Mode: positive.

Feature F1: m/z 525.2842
[427.317:100] C26H44NaO3+ loss of H2O4S
[428.322:25]
[445.250:8]
[445.326:85] C26H46NaO4+ loss of SO3
[446.329:28]
[447.332:5]
[468.343:4]
Assignment: C26H46NaO7S+; most likely C26H46O7S as [M+Na]+. No structure assigned. Likely class: Steroids and steroid derivatives. Observed at 309 s.

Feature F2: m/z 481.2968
[107.092:57]
[119.091:40]
[145.105:53] C8H17S+
[147.120:70] C8H19S+
[157.105:41] C9H17S+
[159.120:52] C9H19S+
[161.135:50] C9H21S+
[187.150:47] C11H23S+
[201.165:47]
[213.165:75]
[215.184:47] C13H27S+
[227.181:49]
[355.197:52]
[365.318:77]
[369.203:47]
[383.329:100] C27H43O+ loss of H2O4S
[463.287:87] C27H43O4S+ loss of H2O
[481.297:49] C27H45O5S+ (precursor)
Assignment: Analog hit: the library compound | CC(CCCC(C)(O)COS(=O)(=O)O)C1CCC2C3C(O)CC4CC(O)CCC4(C)C3CC(O)C12C | [M+H-2H2O]+ | delta -15.9949 | -O. Ion formula C27H45O5S+. The link is tentative. Observed at 323 s.

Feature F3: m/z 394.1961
[120.085:48]
[121.090:5]
[130.069:23]
[136.079:4]
[141.109:11]
[144.047:6]
[156.104:34]
[166.087:6] C9H12NO2+
[175.094:9]
[183.117:10] C14H15+
[184.102:11]
[190.094:10]
[201.077:10] C9H13O5+
[201.126:100]
[202.128:10]
[221.084:5]
[235.107:29] C12H15N2O3+
[279.151:5] C18H19N2O+
Assignment: C19H28N3O6+; most likely C19H27N3O6 as [M+H]+. No structure assigned. Observed at 189 s.

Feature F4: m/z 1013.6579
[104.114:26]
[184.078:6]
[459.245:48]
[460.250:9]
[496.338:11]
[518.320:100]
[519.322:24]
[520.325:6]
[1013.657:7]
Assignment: Composition C48H100N2NaO14P2+; not identified further. Likely class: Glycerophospholipids. Observed at 355 s.

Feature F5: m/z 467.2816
[107.092:24]
[133.105:19] C7H17S+
[145.106:36]
[147.121:45] C8H19S+
[159.120:24] C9H19S+
[173.137:18] C10H21S+
[187.151:24] C11H23S+
[199.151:22] C12H23S+
[201.166:18] C12H25S+
[213.165:28]
[241.197:17]
[243.212:42]
[255.211:17] C19H27+
[257.226:29] C19H29+
[351.302:100]
[352.306:28]
[369.314:85] C26H41O+ loss of H2O4S
[370.319:24]
Assignment: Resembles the [M+H-2H2O]+ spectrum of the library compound (CC(CCCC(C)(O)COS(=O)(=O)O)C1CCC2C3C(O)CC4CC(O)CCC4(C)C3CC(O)C12C, m/z 497.2931); the precursor differs by -CH2O. That gives C26H43O5S+. The formula is firmer than the structure. Observed at 308 s.

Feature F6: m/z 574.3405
[126.027:88]
[199.151:26] C12H23S+
[201.167:21] C12H25S+
[213.162:27] C16H21+
[236.061:65]
[253.195:86] C19H25+
[254.197:27]
[264.091:24] C10H18NO5S+
[281.227:29]
[321.257:53]
[349.283:27]
[377.280:32] C27H37O+
[395.291:30] C27H39O2+
[502.296:90] C29H44NO4S+ loss of H8O4
[503.301:28]
[520.310:100] C29H46NO5S+ loss of 3 H2O
[521.313:38]
[572.257:26]
Assignment: C29H51NO8S, [M+H]+, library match (level 2). SMILES CC(CCC(O)C(C)C(=O)NCCS(=O)(=O)O)C1CCC2C3C(O)CC4CC(O)CCC4(C)C3CC(O)C12C. Observed at 266 s.

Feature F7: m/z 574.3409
[126.027:50]
[159.120:18] C9H19S+
[201.165:13]
[213.166:24] C13H25S+
[227.179:19] C17H23+
[236.059:36] C8H14NO5S+
[253.197:100]
[254.200:21]
[264.094:14]
[281.229:22] C18H33S+
[321.258:44] C21H37S+
[349.295:17]
[377.284:36]
[395.288:17]
[502.299:81] C29H44NO4S+ loss of H8O4
[503.302:28]
[520.307:83] C29H46NO5S+ loss of 3 H2O
[521.313:30]
Assignment: Level 2: C29H51NO8S | [M+H]+ | CC(CCC(O)C(C)C(=O)NCCS(=O)(=O)O)C1CCC2C3C(O)CC4CC(O)CCC4(C)C3CC(O)C12C. Observed at 265 s.

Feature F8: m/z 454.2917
[239.238:4] C16H31O+
[282.278:13] C18H36NO+
[313.273:100] C19H37O3+
[314.276:17]
Assignment: Level 3: LPE 16:0 | C21H44NO7P | [M+H]+. The spectrum gives chain length, not branching or attachment site. Observed at 350 s.

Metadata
Source given for the study: animalia
Mass spectrometer: maXis
Preparation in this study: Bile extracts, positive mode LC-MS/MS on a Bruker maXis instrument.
Method: positive mode LC-MS/MS, maXis
Material: bile
Project: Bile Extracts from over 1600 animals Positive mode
